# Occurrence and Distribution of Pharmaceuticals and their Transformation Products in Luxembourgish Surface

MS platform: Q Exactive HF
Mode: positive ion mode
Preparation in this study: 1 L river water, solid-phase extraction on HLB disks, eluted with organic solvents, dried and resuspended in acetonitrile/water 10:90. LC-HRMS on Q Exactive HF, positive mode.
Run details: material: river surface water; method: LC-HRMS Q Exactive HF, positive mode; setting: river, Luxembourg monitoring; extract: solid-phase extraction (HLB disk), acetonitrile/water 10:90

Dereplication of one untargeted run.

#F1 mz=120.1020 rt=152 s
strong (>30%): 120.1020 [C5H14NO2+ (precursor)] 102.0915 [C5H12NO+ (H2O lost)] 62.0602 [C2H8NO+ (C3H6O lost)]
medium (5-30%): 92.0497 84.0809 [C5H10N+ (2 H2O lost)] 59.0494 [C3H7O+ (C2H7NO lost)] 58.0654 [C3H8N+ (C2H6O2 lost)]
weak (<5%): 110.0602 102.0551 92.0576 91.0544 88.0394 88.0216 85.0648 [C5H9O+ (H2O + NH3 lost)] 74.0602 [C3H8NO+ (C2H6O lost)] 72.0444 67.0543 65.0387 60.0446 56.0497 [C3H6N+ (C2H8O2 lost)]
-> C5H14NO2+; most likely C5H13NO2 as [M+H]+. No structure assigned. (p = 0.99).
Structure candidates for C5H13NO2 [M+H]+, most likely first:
  2-(2-hydroxyethylamino)propan-1-ol, CC(CO)NCCO, p=0.41
  1-(2-hydroxyethylamino)propan-1-ol, CCC(O)NCCO, p=0.03
  not listed, p=0.56

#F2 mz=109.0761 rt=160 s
strong (>30%): 109.0762 [C6H9N2+ (precursor)] 67.0544 [C5H7+ (CH2N2 lost)]
medium (5-30%): 94.0414 81.0700 79.0544
weak (<5%): 107.0856 107.0493 95.0493 92.0496 91.0543 90.9478 82.0653 [C5H8N+ (HCN lost)] 81.0336 72.9372 69.0700 65.0388 55.0545 [C4H7+ (C2H2N2 lost)] 53.0388
-> Composition C6H9N2+; not identified further. (p = 1.00)

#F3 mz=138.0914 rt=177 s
strong (>30%): 138.0915 [C8H12NO+ (precursor)]
medium (5-30%): 120.0809 [C8H10N+ (H2O lost)]
weak (<5%): 123.0681 [C7H9NO+•] 121.1013 121.0323 121.0280 120.0448 110.0966 [C7H12N+ (CO lost)] 110.0714 110.0602 [C6H8NO+ (C2H4 lost)] 109.0523 96.0892 96.0810 [C6H10N+ (C2H2O lost)] 96.0446 [C5H6NO+ (C3H6 lost)] 95.0491 [C6H7O+ (C2H5N lost)] 94.0653 [C6H8N+ (C2H4O lost)] 93.0702 [C7H9+ (CH3NO lost)] 82.0652 [C5H8N+ (C3H4O lost)] 80.0495 67.0544 [C5H7+ (C3H5NO lost)] 56.0498
-> Composition C8H12NO+; not identified further. (p = 1.00)

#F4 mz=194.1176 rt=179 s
strong (>30%): 194.1178 [C11H16NO2+ (precursor)] 136.0759 [C8H10NO+ (C3H6O lost)]
weak (<5%): 176.1073 149.0713
-> C11H16NO2+; most likely C11H15NO2 as [M+H]+. No structure assigned. (p = 0.91).
Structure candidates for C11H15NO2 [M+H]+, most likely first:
  4-(4-methoxyanilino)butan-2-one, COc1ccc(NCCC(C)=O)cc1, p=0.15
  not listed, p=0.85

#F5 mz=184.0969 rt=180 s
strong (>30%): 184.0972 [C9H14NO3+ (precursor)] 166.0865 [C9H12NO2+ (H2O lost)] 138.0915 [C8H12NO+ (CH2O2 lost)]
medium (5-30%): 161.0103 137.0838 [C8H11NO+•]
weak (<5%): 166.1226 136.0760
-> Composition C9H14NO3+; not identified further. (p = 0.99)

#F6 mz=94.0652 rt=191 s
strong (>30%): 94.0653 [C6H8N+ (precursor)]
weak (<5%): 92.0577 77.0387 [C6H5+ (NH3 lost)] 67.0544 [C5H7+ (HCN lost)] 66.0466 57.9350 53.0389 [C4H5+ (C2H3N lost)]
-> Composition C6H8N+; not identified further. (p = 1.00)

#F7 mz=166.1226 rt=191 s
strong (>30%): 166.1228 [C10H16NO+ (precursor)] 121.0649 [C8H9O+ (C2H7N lost)]
medium (5-30%): 143.0023
weak (<5%): 148.1125 148.0758
-> Composition C10H16NO+; not identified further. (p = 1.00)

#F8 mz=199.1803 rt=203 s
strong (>30%): 199.1806 [C11H23N2O+ (precursor)] 74.0965 [C4H12N+ (C7H11NO lost)]
medium (5-30%): 184.9928 182.1542 [C11H20NO+ (NH3 lost)] 171.1169 171.0806 157.1013 144.9976 143.0856 139.0727 129.0702 126.0915 [C7H12NO+ (C4H11N lost)] 123.1169 [C9H15+ (C2H8N2O lost)] 100.0758 [C5H10NO+ (C6H13N lost)] 69.0700 [C5H9+ (C6H14N2O lost)] 58.0653 [C3H8N+ (C8H15NO lost)]
weak (<5%): 181.1015 159.0137 130.9820 116.9664 95.0856 83.0856 [C6H11+ (C5H12N2O lost)]
-> C11H23N2O+; most likely C11H22N2O as [M+H]+. No structure assigned. Likely class: Organic carbonic acids and derivatives. (p = 0.93).
Structure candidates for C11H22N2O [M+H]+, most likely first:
  3-cyclohexyl-1,1-diethylurea, CCN(CC)C(=O)NC1CCCCC1, p=0.27
  not listed, p=0.73

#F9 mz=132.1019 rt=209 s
strong (>30%): 88.0759 [C4H10NO+ (C2H4O lost)] 86.0966 [C5H12N+ (CH2O2 lost)]
medium (5-30%): 132.1019 [C6H14NO2+ (precursor)] 117.9460 117.0576 114.0915 [C6H12NO+ (H2O lost)] 114.0556 100.9536 88.0218 81.9693 72.0445 [C3H6NO+ (C3H8O lost)] 70.0653 [C4H8N+ (C2H6O2 lost)] 69.0700 [C5H9+ (CH5NO2 lost)]
-> C6H14NO2+; most likely C6H13NO2 as [M+H]+. No structure assigned. (p = 0.82)

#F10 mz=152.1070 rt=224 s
strong (>30%): 152.1071 [C9H14NO+ (precursor)] 124.1122 [C8H14N+ (CO lost)]
weak (<5%): 134.0966 124.0759 110.0601 107.0857 105.9636 104.9636
-> Composition C9H14NO+; not identified further. (p = 0.99)

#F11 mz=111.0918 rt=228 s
strong (>30%): 111.0918 [C6H11N2+ (precursor)]
medium (5-30%): 83.0605 [C4H7N2+ (C2H4 lost)] 70.0653 [C4H8N+ (C2H3N lost)] 69.0449 [C3H5N2+ (C3H6 lost)] 55.0545 [C4H7+ (C2H4N2 lost)]
weak (<5%): 97.0077 95.0491 93.0700 93.0449 93.0335 91.0543 83.0856 83.0493 78.9945 69.0700 [C5H9+ (CH2N2 lost)] 69.0336 68.0496 [C4H6N+ (C2H5N lost)] 67.0544 [C5H7+ (CH4N2 lost)] 65.0387 [C5H5+ (CH6N2 lost)] 56.0497 [C3H6N+ (C3H5N lost)] 55.0181 53.0388
-> Composition C6H11N2+; not identified further. (p = 1.00)

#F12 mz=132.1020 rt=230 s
strong (>30%): 86.0965 [C5H12N+ (CH2O2 lost)]
medium (5-30%): 132.1021 [C6H14NO2+ (precursor)] 117.0576 92.0579 88.0759 [C4H10NO+ (C2H4O lost)] 88.0216 72.0446 [C3H6NO+ (C3H8O lost)]
weak (<5%): 83.0059 70.0651 [C4H8N+ (C2H6O2 lost)]
-> C6H14NO2+; most likely C6H13NO2 as [M+H]+. No structure assigned. (p = 0.91)

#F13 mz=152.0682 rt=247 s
strong (>30%): 152.0685 [C6H11NNaO2+ (precursor)]
medium (5-30%): 132.0621 132.0257 124.1122 124.0370 [C4H7NNaO2+ (C2H4 lost)] 57.0338 [C3H5O+ (C3H6NNaO lost)]
weak (<5%): 150.0725 150.0365 134.0967 134.0602 124.0758 122.9740 112.0558 110.0966 110.0604 [C6H8NO+ (H3NaO lost)] 105.9639 104.9636 102.0351 96.0056 [C2H3NNaO2+ (C4H8 lost)] 84.0558 82.0288 [C4H4NO+ (C2H7NaO lost)] 68.9948 [CH2NaO2+ (C5H9N lost)]
-> Composition C6H11NNaO2+; not identified further. Another ion of the same compound would help confirm this. (p = 0.94)

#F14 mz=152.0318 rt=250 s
strong (>30%): 152.0321 [C5H7NNaO3+ (precursor)] 124.0370 [C4H7NNaO2+ (CO lost)] 57.0338 [C3H5O+ (C2H2NNaO2 lost)]
medium (5-30%): 134.0605 132.0621 132.0257 124.1123 105.9637 104.9635 68.9948 [CH2NaO2+ (C4H5NO lost)]
weak (<5%): 150.0365 135.0303 134.0965 124.0759 123.9742 122.9740 110.0966 110.0603 105.9671 104.0308 102.0351 90.9479
-> Composition C5H7NNaO3+; not identified further. Another ion of the same compound would help confirm this. (p = 0.93)

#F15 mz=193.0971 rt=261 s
strong (>30%): 193.0974 [C10H13N2O2+ (precursor)]
medium (5-30%): 164.9847 108.0445 [C6H6NO+ (C4H7NO lost)] 86.0602 [C4H8NO+ (C6H5NO lost)]
weak (<5%): 176.0824 175.1485 175.1120 175.0870 [C10H11N2O+ (H2O lost)] 175.0757 165.1275 151.1120 151.0753 148.9898 147.1171 133.1015 126.0551 [C6H8NO2+ (C4H5N lost)] 119.0857 [C9H11+ (CH2N2O2 lost)] 109.1014 [C8H13+ (C2N2O2 lost)] 107.0857 [C8H11+ (C2H2N2O2 lost)] 105.0701 [C8H9+ (C2H4N2O2 lost)] 98.0602 [C5H8NO+ (C5H5NO lost)] 81.0699 [C6H9+ (C4H4N2O2 lost)]
-> Composition C10H13N2O2+; not identified further. (p = 0.99)

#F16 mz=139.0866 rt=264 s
strong (>30%): 139.0868 [C7H11N2O+ (precursor)] 83.0605 [C4H7N2+ (C3H4O lost)]
medium (5-30%): 97.0650 [C6H9O+ (CH2N2 lost)] 93.0701 70.0653 [C4H8N+ (C3H3NO lost)] 69.0337 [C4H5O+ (C3H6N2 lost)]
weak (<5%): 122.0967 122.0602 [C7H8NO+ (NH3 lost)] 121.1015 121.0761 [C7H9N2+ (H2O lost)] 121.0649 121.0396 111.0806 111.0443 103.0542 97.0760 [C5H9N2+ (C2H2O lost)] 97.0512 95.0857 95.0493 [C6H7O+ (CH4N2 lost)] 79.0544 [C6H7+ (CH4N2O lost)] 69.0700 [C5H9+ (C2H2N2O lost)] 55.0545
-> Composition C7H11N2O+; not identified further. (p = 1.00)

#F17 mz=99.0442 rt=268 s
strong (>30%): 99.0442 [C5H7O2+ (precursor)] 71.0493 [C4H7O+ (CO lost)]
medium (5-30%): 81.0700 81.0337 [C5H5O+ (H2O lost)] 79.0544 62.9292 57.0338 [C3H5O+ (C2H2O lost)] 56.0498 55.0545 [C4H7+ (CO2 lost)] 53.0389 [C4H5+ (CH2O2 lost)]
weak (<5%): 85.0027 82.9326 82.0653 80.0897 76.0366 71.9562 62.0863 58.0654 55.0181
-> Composition C5H7O2+; not identified further. (p = 1.00).
Structure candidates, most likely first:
  Levulinic acid, CC(=O)CCC(=O)O as [M+H-H2O]+, p=0.30
  2-methylbut-2-enedial, CC(C=O)=CC=O as [M+H]+, p=0.05
  alpha-Angelica lactone, CC1=CCC(=O)O1 as [M+H]+, p=0.03
  not listed, p=0.62

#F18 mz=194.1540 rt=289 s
strong (>30%): 194.1541 [C12H20NO+ (precursor)] 91.0544 [C7H7+ (C5H13NO lost)]
medium (5-30%): 176.1072 102.0915 [C5H12NO+ (C7H8 lost)] 58.0654 [C3H8N+ (C9H12O lost)]
weak (<5%): 176.1162 176.0706 166.1228 [C10H16NO+ (C2H4 lost)] 166.0977 152.1069 152.0706 149.0600 148.1123 138.1277 136.0757 [C8H10NO+ (C4H10 lost)] 135.0442 124.1123 86.0965 [C5H12N+ (C7H8O lost)]
-> Composition C12H20NO+; not identified further. (p = 1.00).
Structure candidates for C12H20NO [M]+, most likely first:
  benzyl-(2-hydroxypropyl)-dimethylazanium, CC(O)C[N+](C)(C)Cc1ccccc1, p=0.43
  benzyl-(3-hydroxypropyl)-dimethylazanium, C[N+](C)(CCCO)Cc1ccccc1, p=0.05
  not listed, p=0.52

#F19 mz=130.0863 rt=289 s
strong (>30%): 130.0864 [C6H12NO2+ (precursor)] 88.0758 [C4H10NO+ (C2H2O lost)]
medium (5-30%): 84.0445 [C4H6NO+ (C2H6O lost)]
weak (<5%): 112.0759 98.0601 86.0061 85.0647 84.0810 74.0965 70.0652 [C4H8N+ (C2H4O2 lost)] 69.0700 60.0559 57.0703 56.0497
-> C6H12NO2+; most likely C6H11NO2 as [M+H]+. No structure assigned. (p = 0.71)

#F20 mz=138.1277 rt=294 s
strong (>30%): 138.1279 [C9H16N+ (precursor)] 121.1014 [C9H13+ (NH3 lost)]
medium (5-30%): 120.0810 93.0701 [C7H9+ (C2H7N lost)]
weak (<5%): 123.0680 111.0554 110.0965 [C7H12N+ (C2H4 lost)] 110.0602 105.0699 96.0809 [C6H10N+ (C3H6 lost)] 96.0445 94.0652 82.0654 [C5H8N+ (C4H8 lost)] 81.0700 [C6H9+ (C3H7N lost)] 79.0543 58.0653
-> Composition C9H16N+; not identified further. (p = 1.00)

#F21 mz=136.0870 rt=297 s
strong (>30%): 136.0870 [C7H10N3+ (precursor)] 119.0606 [C7H7N2+ (NH3 lost)]
medium (5-30%): 94.0653 [C6H8N+ (CH2N2 lost)]
weak (<5%): 118.0656 108.0810 93.0576 91.0544
-> Composition C7H10N3+; not identified further. (p = 1.00)

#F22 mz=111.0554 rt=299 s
strong (>30%): 111.0555 [C5H7N2O+ (precursor)] 83.0605 [C4H7N2+ (CO lost)] 69.0449 [C3H5N2+ (C2H2O lost)]
medium (5-30%): 94.0289 [C5H4NO+ (NH3 lost)] 84.0445 [C4H6NO+ (HCN lost)] 68.0497 [C4H6N+ (HNCO lost)] 56.0498 [C3H6N+ (C2HNO lost)] 55.0545 [C4H7+ (CN2O lost)]
weak (<5%): 97.0077 93.0701 85.0396 69.0702
-> Composition C5H7N2O+; not identified further. (p = 1.00)

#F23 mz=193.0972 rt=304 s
strong (>30%): 193.0974 [C10H13N2O2+ (precursor)] 86.0602 [C4H8NO+ (C6H5NO lost)]
medium (5-30%): 164.9848 126.0553 [C6H8NO2+ (C4H5N lost)] 108.0445 [C6H6NO+ (C4H7NO lost)]
weak (<5%): 175.1119 175.0868 175.0757 165.1274 162.0551 [C9H8NO2+ (CH5N lost)] 151.1114 148.9898 147.1169 147.0806 133.1015 123.0806 119.0857 95.0857
-> Composition C10H13N2O2+; not identified further. (p = 0.99)

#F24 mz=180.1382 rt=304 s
strong (>30%): 180.1385 [C11H18NO+ (precursor)] 162.0916 91.0544 [C7H7+ (C4H11NO lost)]
medium (5-30%): 88.0759 [C4H10NO+ (C7H8 lost)] 72.0809 [C4H10N+ (C7H8O lost)] 67.0544 [C5H7+ (C6H11NO lost)]
weak (<5%): 162.1281 162.0546 148.0394 138.0914 134.0965 [C9H12N+ (C2H6O lost)] 126.0163 110.0603 55.0545
-> Composition C11H18NO+; not identified further. (p = 1.00)

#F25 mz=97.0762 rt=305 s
strong (>30%): 97.0762 [C5H9N2+ (precursor)] 70.0653 [C4H8N+ (HCN lost)]
weak (<5%): 79.0544 69.0701 54.0341 [C3H4N+ (C2H5N lost)]
-> C5H9N2+; most likely C5H8N2 as [M+H]+. No structure assigned. (p = 0.92).
Structure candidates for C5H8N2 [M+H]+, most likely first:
  pyrrolidine-2-carbonitrile, N#CC1CCCN1, p=0.30
  not listed, p=0.70
